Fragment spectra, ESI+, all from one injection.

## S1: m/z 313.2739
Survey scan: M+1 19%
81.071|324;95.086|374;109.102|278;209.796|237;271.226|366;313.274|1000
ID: The ion is C19H37O3+. Possibly formed in the source. It comes off at 839 s. Collision energy 25.
Peak formulas, by exact mass: 313.274 = C19H37O3+ (precursor) | 109.102 = C8H13+ | 95.086 = C7H11+ | 81.071 = C6H9+

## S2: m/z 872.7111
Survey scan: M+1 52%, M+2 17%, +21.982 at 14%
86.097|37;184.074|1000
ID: Level 3: PC 42:1 | C50H98NO8P | [M+H]+. It comes off at 847 s. Collision energy 25.
Peak formulas, by exact mass: 184.074 = C5H15NO4P+

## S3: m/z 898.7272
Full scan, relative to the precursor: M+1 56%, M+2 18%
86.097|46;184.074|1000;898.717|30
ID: Likely formula C52H100NO8P ([M+H]+, ion C52H101NO8P+). Likely class: Glycerophospholipids. It comes off at 840 s. Collision energy 25.
Peak formulas, by exact mass: 184.074 = C5H15NO4P+ | 86.097 = C5H12N+

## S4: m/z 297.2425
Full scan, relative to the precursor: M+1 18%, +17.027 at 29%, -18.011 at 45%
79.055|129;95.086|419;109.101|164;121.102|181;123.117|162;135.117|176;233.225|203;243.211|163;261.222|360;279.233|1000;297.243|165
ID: The ion is C18H33O3+. It comes off at 842 s. Collision energy 25.
Peak formulas, by exact mass: 297.243 = C18H33O3+ (precursor) | 279.233 = C18H31O2+ | 261.222 = C18H29O+ | 243.211 = C18H27+ | 135.117 = C10H15+ | 123.117 = C9H15+ | 121.102 = C9H13+ | 109.101 = C8H13+ | 95.086 = C7H11+ | 79.055 = C6H7+

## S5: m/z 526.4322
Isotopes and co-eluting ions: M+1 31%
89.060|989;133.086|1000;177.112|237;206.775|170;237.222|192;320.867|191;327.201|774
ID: Likely formula C27H56O8 ([M+NH4]+, ion C27H60NO8+). Likely class: Organooxygen compounds. It comes off at 847 s. Collision energy 25.
Ranked candidates for C27H56O8 [M+NH4]+: CCCCCCCCCCCCCOCCOCCOCCOCCOCCOCCOCCO 19% | CCCCCCCCCCCC(C)OCCOCCOCCOCCOCCOCCOCCO (in silico) 10% | none of these 71%
Peak formulas, by exact mass: 237.222 = C16H29O+

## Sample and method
Species: Homo sapiens
Mass spectrometer: Thermo Q Exactive Orbitrap
This injection: blank injection
Medium: DMEM with 10% fetal bovine serum
Material: renal cancer cells
Extract: methanol-chloroform lipid extraction
Strain: RCC4
Method: positive ion mode
Genotype: control shRNA (shNC)
Project: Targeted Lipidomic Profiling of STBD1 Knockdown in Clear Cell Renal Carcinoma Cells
